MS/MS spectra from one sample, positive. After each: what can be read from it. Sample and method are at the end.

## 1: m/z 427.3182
109.0649 (1.000) <C7H9O+>
97.0649 (0.916) <C6H9O+>
55.0540 (0.216) <C4H7+>
123.0785 (0.126)
83.0477 (0.120) <C5H7O+>
69.0700 (0.118) <C5H9+>
71.0860 (0.113)
98.0669 (0.109)
147.1151 (0.108)
93.0688 (0.100) <C7H9+>
Result: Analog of Testosterone cypionate (CC12CCC(=O)C=C1CCC1C2CCC2(C)C(OC(=O)CCC3CCCC3)CCC12); mass difference +14.0157, +CH2. 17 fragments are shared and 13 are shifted. So [M+H]+ of C28H42O3. The link is tentative. Observed at 4.0 min.

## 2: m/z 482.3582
104.1068 (1.000) <C5H14NO+>
86.0971 (0.284) <C5H12N+>
184.0720 (0.248) <C5H15NO4P+>
125.0004 (0.157) <C2H6O4P+>
166.0599 (0.122)
60.0813 (0.076) <C3H10N+>
105.1103 (0.040)
98.9827 (0.035)
57.0676 (0.034)
71.0710 (0.032)
Result: Lipid LPC O-16:0 (C24H52NO6P, [M+H]+), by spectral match. Observed at 3.7 min.

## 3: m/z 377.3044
95.0848 (1.000) <C7H11+>
93.0683 (0.820) <C7H9+>
107.0847 (0.813) <C8H11+>
69.0684 (0.805) <C5H9+>
163.1465 (0.795) <C12H19+>
121.0998 (0.694) <C9H13+>
81.0693 (0.577) <C6H9+>
105.0681 (0.479)
109.1001 (0.465) <C8H13+>
135.1183 (0.434)
Result: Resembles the [M+H-H2O]+ spectrum of enoxolone (CC1(C(=O)O)CCC2(C)CCC3(C)C(=CC(=O)C4C5(C)CCC(O)C(C)(C)C5CCC43C)C2C1, m/z 453.3363); the precursor differs by -C6H4. (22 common, 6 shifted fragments) That gives C24H41O3+. The link is tentative. Observed at 3.3 min.

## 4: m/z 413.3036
97.0644 (1.000) <C6H9O+>
109.0650 (0.848) <C7H9O+>
81.0695 (0.149) <C6H9+>
161.1311 (0.143) <C12H17+>
93.0697 (0.109) <C7H9+>
173.1308 (0.103) <C13H17+>
110.0643 (0.089)
159.1142 (0.073)
105.0719 (0.072)
69.0682 (0.065)
Result: Likely formula C27H40O3 ([M+H]+, ion C27H41O3+). Likely class: Steroids and steroid derivatives. Estimated probability 0.95. Observed at 4.0 min.

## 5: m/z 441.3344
97.0641 (1.000) <C6H9O+>
109.0649 (0.600) <C7H9O+>
69.0695 (0.300) <C5H9+>
81.0707 (0.144) <C6H9+>
83.0487 (0.130) <C5H7O+>
71.0852 (0.129) <C5H11+>
95.0836 (0.119)
93.0700 (0.098) <C7H9+>
110.0684 (0.093)
145.0999 (0.092) <C11H13+>
Result: Level 3: related to the [M+H]+ ion of testosterone 4-methylvalerate, CC(C)CCC(=O)OC1CCC2C3CCC4=CC(=O)CCC4(C)C3CCC12C, with +C4H6 (+54.0470 Da). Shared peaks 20, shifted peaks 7. That gives C29H44O3 ([M+H]+). The formula is firmer than the structure. Observed at 4.2 min.

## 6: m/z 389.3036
95.0840 (1.000) <C7H11+>
109.1007 (0.844) <C8H13+>
121.0998 (0.844) <C9H13+>
107.0851 (0.664) <C8H11+>
83.0128 (0.516) <C4H3O2+>
149.1309 (0.504) <C11H17+>
93.0686 (0.497) <C7H9+>
135.1150 (0.454)
163.1465 (0.445) <C12H19+>
81.0698 (0.436) <C6H9+>
Result: The ion is C25H41O3+. Estimated probability 1.00. Observed at 3.8 min.

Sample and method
Organism listed for the study: Marine sponges, algae and tunicates
Study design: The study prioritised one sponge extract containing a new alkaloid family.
Extract: n-BuOH partition of EtOH extract
Material: marine sponge n-BuOH extract
Method: UPLC-QTOF MS/MS, Agilent 6545
Data set: Marine Specimens Lab
